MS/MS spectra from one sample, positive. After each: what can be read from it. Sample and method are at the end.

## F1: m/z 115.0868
[55.0551, 12] <C4H7+ (loss of CH4N2O)>
[56.0503, 27] <C3H6N+ (loss of C2H5NO)>
[58.0659, 10] <C3H8N+ (loss of C2H3NO)>
[59.0611, 9] <C2H7N2+ (loss of C3H4O)>
[70.0658, 67] <C4H8N+ (loss of CH3NO)>
[71.0610, 11] <C3H7N2+ (loss of C2H4O)>
[72.0814, 67] <C4H10N+ (loss of HNCO)>
[73.0767, 100] <C3H9N2+ (loss of C2H2O)>
[74.0608, 7] <C3H8NO+ (loss of C2H3N)>
[74.0970, 44]
[97.0764, 32] <C5H9N2+ (loss of H2O)>
[98.0604, 8] <C5H8NO+ (loss of NH3)>
[98.0969, 35]
[115.0869, 15] <C5H11N2O+ (precursor)>
-> Ion C5H11N2O+, likely [M+H]+ of C5H10N2O; structure open. Confidence 0.94. Retention time: 430 s.

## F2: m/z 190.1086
[67.0297, 13] <C3H3N2+>
[108.9045, 20]
[109.0762, 19] <C6H9N2+ (loss of C3H3N3)>
[110.0715, 28] <C5H8N3+ (loss of C4H4N2)>
[123.9723, 20]
[124.0870, 14] <C6H10N3+ (loss of C3H2N2)>
[148.0869, 24] <C8H10N3+ (loss of CH2N2)>
[149.0821, 100] <C7H9N4+ (loss of C2H3N)>
[149.9306, 31]
[150.0901, 28] <C7H10N4+•>
[150.1025, 19] <C8H12N3+ (loss of CN2)>
[151.0977, 16] <C7H11N4+ (loss of C2HN)>
[173.0820, 16] <C9H9N4+ (loss of NH3)>
[190.1087, 45] <C9H12N5+ (precursor)>
-> Ion formula C9H12N5+; adduct and structure open. Confidence 0.96. Retention time: 438 s.

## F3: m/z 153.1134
[68.0501, 10] <C4H6N+ (loss of C3H7N3)>
[70.0658, 29] <C4H8N+ (loss of C3H5N3)>
[71.0610, 8] <C3H7N2+ (loss of C4H6N2)>
[72.0814, 12] <C4H10N+ (loss of C3H3N3)>
[85.0766, 16] <C4H9N2+ (loss of C3H4N2)>
[95.0608, 20] <C5H7N2+ (loss of C2H6N2)>
[109.0764, 10] <C6H9N2+ (loss of CH4N2)>
[110.0715, 32] <C5H8N3+ (loss of C2H5N)>
[111.0793, 19]
[111.0919, 46] <C6H11N2+ (loss of CH2N2)>
[112.0872, 100] <C5H10N3+ (loss of C2H3N)>
[114.1028, 11] <C5H12N3+ (loss of C2HN)>
[136.0869, 26] <C7H10N3+ (loss of NH3)>
[153.1134, 68] <C7H13N4+ (precursor)>
-> Ion formula C7H13N4+; adduct and structure open. Confidence 1.00. Retention time: 437 s.

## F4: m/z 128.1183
[59.0611, 29] <C2H7N2+ (loss of C4H7N)>
[60.0451, 12]
[70.0658, 59] <C4H8N+ (loss of C2H6N2)>
[82.0658, 4]
[83.0609, 12] <C4H7N2+ (loss of C2H7N)>
[84.0813, 4]
[85.0401, 4]
[85.0765, 38] <C4H9N2+ (loss of C2H5N)>
[111.0919, 100] <C6H11N2+ (loss of NH3)>
[112.0953, 7]
[128.1183, 15] <C6H14N3+ (precursor)>
-> Ion formula C6H14N3+; adduct and structure open. Confidence 1.00. Retention time: 432 s.
Structure candidates for C6H13N3 [M+H]+, most likely first: 2-(2-methyl-4,5-dihydroimidazol-1-yl)ethanamine, CC1=NCCN1CCN: 0.10 | none of these: 0.90

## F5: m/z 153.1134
[69.0455, 8] <C3H5N2+ (loss of C4H8N2)>
[70.0658, 30] <C4H8N+ (loss of C3H5N3)>
[71.0611, 11] <C3H7N2+ (loss of C4H6N2)>
[72.0815, 15] <C4H10N+ (loss of C3H3N3)>
[85.0767, 18] <C4H9N2+ (loss of C3H4N2)>
[95.0609, 21] <C5H7N2+ (loss of C2H6N2)>
[110.0714, 26] <C5H8N3+ (loss of C2H5N)>
[111.0796, 20]
[111.0919, 44] <C6H11N2+ (loss of CH2N2)>
[112.0871, 100] <C5H10N3+ (loss of C2H3N)>
[114.1029, 13] <C5H12N3+ (loss of C2HN)>
[124.0872, 11] <C6H10N3+ (loss of CH3N)>
[136.0868, 27] <C7H10N3+ (loss of NH3)>
[153.1134, 84] <C7H13N4+ (precursor)>
-> Ion formula C7H13N4+; adduct and structure open. Confidence 1.00. Retention time: 427 s.

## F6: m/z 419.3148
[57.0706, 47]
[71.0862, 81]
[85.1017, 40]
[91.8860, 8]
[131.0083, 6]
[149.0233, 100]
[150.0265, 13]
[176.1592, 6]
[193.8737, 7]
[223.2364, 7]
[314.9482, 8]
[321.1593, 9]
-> Unknown. Retention time: 440 s.

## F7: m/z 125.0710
[59.0611, 2] <C2H7N2+ (loss of C4H2O)>
[68.0501, 2] <C4H6N+ (loss of C2H3NO)>
[81.0452, 1]
[83.0609, 4] <C4H7N2+ (loss of C2H2O)>
[84.0449, 31] <C4H6NO+ (loss of C2H3N)>
[85.0482, 2]
[85.0765, 1]
[107.0607, 1] <C6H7N2+ (loss of H2O)>
[109.0763, 2]
[125.0710, 100] <C6H9N2O+ (precursor)>
-> Ion formula C6H9N2O+; adduct and structure open. Confidence 1.00. Retention time: 428 s.

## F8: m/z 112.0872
[54.0346, 3] <C3H4N+ (loss of C2H6N2)>
[56.0502, 2] <C3H6N+ (loss of C2H4N2)>
[68.0502, 6] <C4H6N+ (loss of CH4N2)>
[70.0658, 31] <C4H8N+ (loss of CH2N2)>
[71.0610, 16] <C3H7N2+ (loss of C2H3N)>
[72.0814, 3] <C4H10N+ (loss of CN2)>
[83.0609, 8] <C4H7N2+ (loss of CH3N)>
[85.0766, 7] <C4H9N2+ (loss of HCN)>
[89.0025, 5]
[95.0608, 9] <C5H7N2+ (loss of NH3)>
[96.0812, 13]
[97.0764, 2]
[98.0076, 3]
[112.0871, 100] <C5H10N3+ (precursor)>
-> Ion formula C5H10N3+; adduct and structure open. Confidence 1.00. Retention time: 436 s.

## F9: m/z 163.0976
[54.0346, 28] <C3H4N+>
[81.0453, 35] <C4H5N2+ (loss of C4H6N2)>
[82.0531, 31]
[83.0609, 11] <C4H7N2+ (loss of C4H4N2)>
[95.0607, 11] <C5H7N2+ (loss of C3H4N2)>
[97.0764, 19] <C5H9N2+ (loss of C3H2N2)>
[122.0713, 100] <C6H8N3+ (loss of C2H3N)>
[123.0666, 16] <C5H7N4+ (loss of C3H4)>
[123.0790, 38] <C6H9N3+•>
[124.0868, 21] <C6H10N3+ (loss of C2HN)>
[136.0868, 26] <C7H10N3+ (loss of HCN)>
[140.0817, 16]
[148.0868, 13]
[163.0977, 99] <C8H11N4+ (precursor)>
-> Ion formula C8H11N4+; adduct and structure open. Confidence 1.00. Retention time: 439 s.

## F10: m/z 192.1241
[68.0502, 19] <C4H6N+>
[109.0764, 48] <C6H9N2+ (loss of C3H5N3)>
[110.0715, 43] <C5H8N3+ (loss of C4H6N2)>
[111.0918, 44] <C6H11N2+ (loss of C3H3N3)>
[112.0872, 47] <C5H10N3+ (loss of C4H4N2)>
[119.0492, 22]
[124.0871, 26] <C6H10N3+ (loss of C3H4N2)>
[134.0712, 35] <C7H8N3+ (loss of C2H6N2)>
[136.0869, 27] <C7H10N3+ (loss of C2H4N2)>
[149.0821, 35] <C7H9N4+ (loss of C2H5N)>
[150.1026, 30] <C8H12N3+ (loss of CH2N2)>
[151.0977, 75] <C7H11N4+ (loss of C2H3N)>
[175.0975, 31] <C9H11N4+ (loss of NH3)>
[192.1242, 100] <C9H14N5+ (precursor)>
-> Ion formula probably C9H14N5+. Confidence 0.88. Retention time: 437 s.

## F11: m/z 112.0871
[54.0346, 3] <C3H4N+ (loss of C2H6N2)>
[56.0502, 4] <C3H6N+ (loss of C2H4N2)>
[68.0502, 7] <C4H6N+ (loss of CH4N2)>
[69.0453, 5] <C3H5N2+ (loss of C2H5N)>
[70.0658, 37] <C4H8N+ (loss of CH2N2)>
[71.0610, 10] <C3H7N2+ (loss of C2H3N)>
[83.0609, 9] <C4H7N2+ (loss of CH3N)>
[85.0765, 9] <C4H9N2+ (loss of HCN)>
[88.0047, 4]
[89.0024, 8]
[95.0608, 10] <C5H7N2+ (loss of NH3)>
[96.0812, 17]
[98.0076, 5]
[112.0871, 100] <C5H10N3+ (precursor)>
-> Ion C5H10N3+, likely [M+H]+ of C5H9N3; structure open. Confidence 0.93. Retention time: 425 s.

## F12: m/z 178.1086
[95.0609, 34] <C5H7N2+ (loss of C3H5N3)>
[96.0561, 14] <C4H6N3+ (loss of C4H6N2)>
[97.0764, 18] <C5H9N2+ (loss of C3H3N3)>
[110.0716, 21] <C5H8N3+ (loss of C3H4N2)>
[111.0918, 11] <C6H11N2+ (loss of C2HN3)>
[113.9640, 25]
[131.9740, 12]
[136.0870, 33] <C7H10N3+ (loss of CH2N2)>
[137.0821, 100] <C6H9N4+ (loss of C2H3N)>
[138.1023, 12] <C7H12N3+ (loss of CN2)>
[155.9332, 16]
[155.9745, 12]
[161.0821, 17] <C8H9N4+ (loss of NH3)>
[178.1084, 24] <C8H12N5+ (precursor)>
-> Ion formula C8H12N5+; adduct and structure open. Confidence 1.00. Retention time: 433 s.

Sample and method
Sample origin: Homo sapiens
MS platform: Q Exactive
Material: blood plasma
Data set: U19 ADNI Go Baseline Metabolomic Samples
